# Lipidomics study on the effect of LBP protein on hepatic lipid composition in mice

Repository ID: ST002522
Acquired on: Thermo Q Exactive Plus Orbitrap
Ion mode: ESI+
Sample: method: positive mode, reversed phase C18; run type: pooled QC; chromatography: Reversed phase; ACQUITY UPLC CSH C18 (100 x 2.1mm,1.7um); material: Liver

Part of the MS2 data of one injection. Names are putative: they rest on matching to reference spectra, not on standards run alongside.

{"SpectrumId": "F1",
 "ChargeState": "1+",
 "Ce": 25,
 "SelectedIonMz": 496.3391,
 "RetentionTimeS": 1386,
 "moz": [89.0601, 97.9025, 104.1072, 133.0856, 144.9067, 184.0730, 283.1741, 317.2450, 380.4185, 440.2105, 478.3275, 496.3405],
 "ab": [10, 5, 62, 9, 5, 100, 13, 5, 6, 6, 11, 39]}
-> lysophosphatidylcholine; LPC 16:0; C24H50NO7P; [M+H]+.
Peaks:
  104.1072 C5H14NO+
  184.0730 C5H15NO4P+
  496.3405 C24H51NO7P+ precursor

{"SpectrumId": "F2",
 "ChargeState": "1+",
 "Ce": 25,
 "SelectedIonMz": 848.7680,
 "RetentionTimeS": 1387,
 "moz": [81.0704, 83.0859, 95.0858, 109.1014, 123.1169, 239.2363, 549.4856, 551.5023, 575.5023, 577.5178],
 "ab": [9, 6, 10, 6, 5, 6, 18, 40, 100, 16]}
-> Level 3: TG 50:2 | C53H98O6 | [M+NH4]+.
Peaks:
  81.0704 C6H9+
  83.0859 C6H11+
  95.0858 C7H11+
  109.1014 C8H13+
  123.1169 C9H15+
  239.2363 C16H31O+
  551.5023 C35H67O4+
  575.5023 C37H67O4+
  577.5178 C37H69O4+

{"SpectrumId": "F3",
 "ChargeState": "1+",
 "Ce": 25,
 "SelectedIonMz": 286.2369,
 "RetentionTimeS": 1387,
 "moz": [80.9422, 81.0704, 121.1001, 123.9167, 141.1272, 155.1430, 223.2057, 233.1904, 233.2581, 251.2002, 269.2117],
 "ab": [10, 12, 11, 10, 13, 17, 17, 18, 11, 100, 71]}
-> C16H32NO3+; most likely C16H28O3 as [M+NH4]+. No structure assigned.
Peaks:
  81.0704 C6H9+
  141.1272 C9H17O+
  155.1430 C10H19O+
  223.2057 C15H27O+ loss of CH5NO2
  233.1904 C16H25O+ loss of 2 H2O + NH3
  251.2002 C16H27O2+ loss of H2O + NH3
  269.2117 C16H29O3+ loss of NH3

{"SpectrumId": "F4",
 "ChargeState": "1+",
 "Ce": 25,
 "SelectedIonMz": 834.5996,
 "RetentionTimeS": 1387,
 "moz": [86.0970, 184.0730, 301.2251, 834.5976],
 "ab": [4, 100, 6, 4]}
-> Level 3: PC 40:6 | C48H84NO8P | [M+H]+. Only the total of carbons and double bonds is known.
Peaks:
  86.0970 C5H12N+
  184.0730 C5H15NO4P+
  834.5976 C48H85NO8P+ precursor

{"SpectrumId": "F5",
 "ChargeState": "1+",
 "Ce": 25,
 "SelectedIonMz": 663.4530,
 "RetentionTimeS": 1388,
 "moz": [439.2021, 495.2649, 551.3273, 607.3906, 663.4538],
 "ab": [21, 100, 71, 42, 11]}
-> Neutral formula C42H63O4P ([M+H]+); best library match Tris(2,4-di-tert-butylphenyl)phosphate, SMILES CC(C)(C)c1ccc(OP(=O)(Oc2ccc(C(C)(C)C)cc2C(C)(C)C)Oc2ccc(C(C)(C)C)cc2C(C)(C)C)c(C(C)(C)C)c1.
Peaks:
  439.2021 C26H32O4P+
  495.2649 C30H40O4P+
  551.3273 C34H48O4P+
  607.3906 C38H56O4P+ loss of C4H8
  663.4538 C42H64O4P+ precursor

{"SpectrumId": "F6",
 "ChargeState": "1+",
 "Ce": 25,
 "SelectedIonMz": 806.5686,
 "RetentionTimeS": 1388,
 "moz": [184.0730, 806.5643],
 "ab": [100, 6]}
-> [M+H]+ of PC 38:6, C46H80NO8P.
Peaks:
  184.0730 C5H15NO4P+
  806.5643 C46H81NO8P+ precursor

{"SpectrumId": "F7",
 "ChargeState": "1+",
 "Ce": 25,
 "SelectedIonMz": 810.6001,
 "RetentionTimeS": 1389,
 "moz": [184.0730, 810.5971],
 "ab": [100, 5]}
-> [M+H]+ of PC 38:4, C46H84NO8P (rule-based lipid annotation).
Peaks:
  184.0730 C5H15NO4P+
  810.5971 C46H85NO8P+ precursor

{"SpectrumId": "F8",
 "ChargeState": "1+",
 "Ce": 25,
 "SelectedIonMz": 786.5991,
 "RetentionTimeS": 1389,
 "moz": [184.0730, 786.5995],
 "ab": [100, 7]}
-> Fragments are those of a phosphatidylcholine. Mass fits PC 36:2, C44H84NO8P, as [M+H]+.
Peaks:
  184.0730 C5H15NO4P+
  786.5995 C44H85NO8P+ precursor

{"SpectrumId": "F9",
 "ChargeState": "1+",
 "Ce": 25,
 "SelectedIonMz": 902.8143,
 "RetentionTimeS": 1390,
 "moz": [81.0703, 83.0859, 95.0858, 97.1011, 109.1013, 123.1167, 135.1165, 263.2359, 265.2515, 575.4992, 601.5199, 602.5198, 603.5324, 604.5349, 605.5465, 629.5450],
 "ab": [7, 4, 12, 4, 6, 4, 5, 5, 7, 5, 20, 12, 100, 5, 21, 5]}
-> Level 3: TG 54:3 | C57H104O6 | [M+NH4]+.
Peaks:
  81.0703 C6H9+
  83.0859 C6H11+
  95.0858 C7H11+
  97.1011 C7H13+
  109.1013 C8H13+
  123.1167 C9H15+
  135.1165 C10H15+
  601.5199 C39H69O4+

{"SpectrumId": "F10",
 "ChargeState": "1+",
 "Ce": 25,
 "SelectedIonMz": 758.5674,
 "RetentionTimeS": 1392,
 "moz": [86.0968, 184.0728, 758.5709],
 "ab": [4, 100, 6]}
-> Lipid: PC 34:2 (C42H80NO8P, [M+H]+).
Peaks:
  86.0968 C5H12N+
  184.0728 C5H15NO4P+
  758.5709 C42H81NO8P+ precursor

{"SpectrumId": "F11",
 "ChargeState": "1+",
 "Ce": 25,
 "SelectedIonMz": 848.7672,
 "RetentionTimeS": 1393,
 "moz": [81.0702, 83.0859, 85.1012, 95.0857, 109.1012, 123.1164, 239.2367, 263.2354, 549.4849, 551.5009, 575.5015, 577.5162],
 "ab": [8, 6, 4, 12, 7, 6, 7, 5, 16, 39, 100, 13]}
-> Level 3: TG 50:2 | C53H98O6 | [M+NH4]+.
Peaks:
  81.0702 C6H9+
  83.0859 C6H11+
  85.1012 C6H13+
  95.0857 C7H11+
  109.1012 C8H13+
  123.1164 C9H15+
  239.2367 C16H31O+

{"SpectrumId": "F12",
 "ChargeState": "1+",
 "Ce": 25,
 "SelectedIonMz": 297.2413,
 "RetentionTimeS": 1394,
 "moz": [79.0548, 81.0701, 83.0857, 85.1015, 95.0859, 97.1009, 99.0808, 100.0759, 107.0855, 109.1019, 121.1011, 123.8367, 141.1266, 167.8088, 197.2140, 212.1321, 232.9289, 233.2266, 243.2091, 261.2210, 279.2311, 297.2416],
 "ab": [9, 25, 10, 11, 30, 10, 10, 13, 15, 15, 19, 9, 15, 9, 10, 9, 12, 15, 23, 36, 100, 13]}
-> The ion is C18H33O3+.
Peaks:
  79.0548 C6H7+
  81.0701 C6H9+
  83.0857 C6H11+
  85.1015 C6H13+
  95.0859 C7H11+
  97.1009 C7H13+
  99.0808 C6H11O+
  107.0855 C8H11+
  109.1019 C8H13+
  121.1011 C9H13+
  233.2266 C17H29+ loss of CH2O2 + H2O
  261.2210 C18H29O+ loss of 2 H2O
  279.2311 C18H31O2+ loss of H2O
  297.2416 C18H33O3+ precursor

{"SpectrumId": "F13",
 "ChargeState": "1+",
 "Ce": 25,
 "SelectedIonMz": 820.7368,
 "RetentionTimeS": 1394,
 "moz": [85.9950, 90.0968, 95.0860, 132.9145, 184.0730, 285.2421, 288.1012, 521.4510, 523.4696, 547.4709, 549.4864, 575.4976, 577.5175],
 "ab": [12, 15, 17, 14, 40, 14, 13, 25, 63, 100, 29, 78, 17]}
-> triacylglycerol; TG 48:2; C51H94O6; [M+NH4]+.
Peaks:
  95.0860 C7H11+
  285.2421 C17H33O3+
  547.4709 C35H63O4+
  549.4864 C35H65O4+
  577.5175 C37H69O4+

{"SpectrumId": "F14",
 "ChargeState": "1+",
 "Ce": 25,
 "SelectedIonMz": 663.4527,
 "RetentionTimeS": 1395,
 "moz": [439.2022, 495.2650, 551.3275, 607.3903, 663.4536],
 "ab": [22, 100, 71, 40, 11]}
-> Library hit: Tris(2,4-di-tert-butylphenyl)phosphate; C42H63O4P; [M+H]+; CC(C)(C)c1ccc(OP(=O)(Oc2ccc(C(C)(C)C)cc2C(C)(C)C)Oc2ccc(C(C)(C)C)cc2C(C)(C)C)c(C(C)(C)C)c1.
Peaks:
  439.2022 C26H32O4P+
  495.2650 C30H40O4P+
  551.3275 C34H48O4P+
  607.3903 C38H56O4P+ loss of C4H8
  663.4536 C42H64O4P+ precursor

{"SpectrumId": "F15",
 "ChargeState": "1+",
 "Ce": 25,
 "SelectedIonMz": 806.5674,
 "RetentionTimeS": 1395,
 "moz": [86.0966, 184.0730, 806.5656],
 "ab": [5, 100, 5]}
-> [M+H]+ of PC 38:6, C46H80NO8P.
Peaks:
  86.0966 C5H12N+
  184.0730 C5H15NO4P+
  806.5656 C46H81NO8P+ precursor

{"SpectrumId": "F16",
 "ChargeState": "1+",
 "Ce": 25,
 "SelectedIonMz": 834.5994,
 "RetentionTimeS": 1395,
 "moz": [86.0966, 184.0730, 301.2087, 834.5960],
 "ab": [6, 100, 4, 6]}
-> Level 3: PC 40:6 | C48H84NO8P | [M+H]+.
Peaks:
  86.0966 C5H12N+
  184.0730 C5H15NO4P+
  834.5960 C48H85NO8P+ precursor

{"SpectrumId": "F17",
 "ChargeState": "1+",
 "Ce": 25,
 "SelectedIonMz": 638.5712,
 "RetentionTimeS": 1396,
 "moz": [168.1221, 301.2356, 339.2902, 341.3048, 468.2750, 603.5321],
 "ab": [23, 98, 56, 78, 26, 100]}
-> Fragments are those of a diacylglycerol. Mass fits DG 36:2, C39H72O5, as [M+NH4]+.
Peaks:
  339.2902 C21H39O3+
  341.3048 C21H41O3+

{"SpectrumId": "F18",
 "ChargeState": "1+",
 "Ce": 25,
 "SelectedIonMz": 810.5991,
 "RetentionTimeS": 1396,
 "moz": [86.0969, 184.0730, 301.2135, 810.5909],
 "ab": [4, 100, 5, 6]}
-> Fragments are those of a phosphatidylcholine. Mass fits PC 38:4, C46H84NO8P, as [M+H]+.
Peaks:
  86.0969 C5H12N+
  184.0730 C5H15NO4P+

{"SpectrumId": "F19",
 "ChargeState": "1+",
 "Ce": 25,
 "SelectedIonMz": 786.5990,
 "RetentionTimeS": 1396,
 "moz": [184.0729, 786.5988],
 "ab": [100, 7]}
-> [M+H]+ of PC 36:2, C44H84NO8P (rule-based lipid annotation).
Peaks:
  184.0729 C5H15NO4P+
  786.5988 C44H85NO8P+ precursor

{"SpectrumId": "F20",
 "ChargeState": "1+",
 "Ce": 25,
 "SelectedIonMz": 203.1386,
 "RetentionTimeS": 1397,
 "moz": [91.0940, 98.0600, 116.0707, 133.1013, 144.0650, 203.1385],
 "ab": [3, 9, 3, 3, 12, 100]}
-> The ion is C9H19N2O3+.
Chance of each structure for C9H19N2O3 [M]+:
  CC(NC(=O)CC[N+](C)(C)C)C(=O)O (in silico) (0.07)
  C[N+](C)(C)CC(=O)NCCCC(=O)O (in silico) (0.06)
  C[N+](C)(C)CCCC(=O)NCC(=O)O (in silico) (0.03)
  something else (0.84)
Peaks:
  98.0600 C5H8NO+
  116.0707 C5H10NO2+ loss of C4H9NO
  144.0650 C6H10NO3+ loss of C3H9N
  203.1385 C9H19N2O3+ precursor

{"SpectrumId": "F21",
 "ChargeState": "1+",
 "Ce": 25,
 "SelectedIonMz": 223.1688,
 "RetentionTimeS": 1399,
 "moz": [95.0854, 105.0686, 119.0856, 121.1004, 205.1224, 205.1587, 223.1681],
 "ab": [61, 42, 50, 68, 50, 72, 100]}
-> The ion is C14H23O2+.
Chance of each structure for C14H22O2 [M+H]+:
  6,10,10-trimethyl-11-oxatricyclo[7.2.1.01,6]dodecan-3-one, CC1(C)OC23CC(=O)CCC2(C)CCC1C3 (0.16)
  R-cucujolide V, CC1CCCC=CCC=CCCCC(=O)O1 (0.14)
  C=C(C)C=CC12OC1(CO)CCCC2(C)C (0.08)
  Norketoagarofuran, CC1(C)OC23CC1CCC2(C)CCCC3=O (0.04)
  Cop-3(15)-en-11-ol, CC(C)(O)C1CCC2(C)C3CCC(=O)C2C13 (0.03)
  something else (0.55)
Peaks:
  95.0854 C7H11+
  119.0856 C9H11+
  121.1004 C9H13+
  205.1587 C14H21O+ loss of H2O
  223.1681 C14H23O2+ precursor

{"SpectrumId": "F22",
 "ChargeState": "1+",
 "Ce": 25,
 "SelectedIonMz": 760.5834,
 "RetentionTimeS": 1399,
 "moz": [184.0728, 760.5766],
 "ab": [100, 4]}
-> Level 3: PC 34:1 | C42H82NO8P | [M+H]+.
Peaks:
  184.0728 C5H15NO4P+
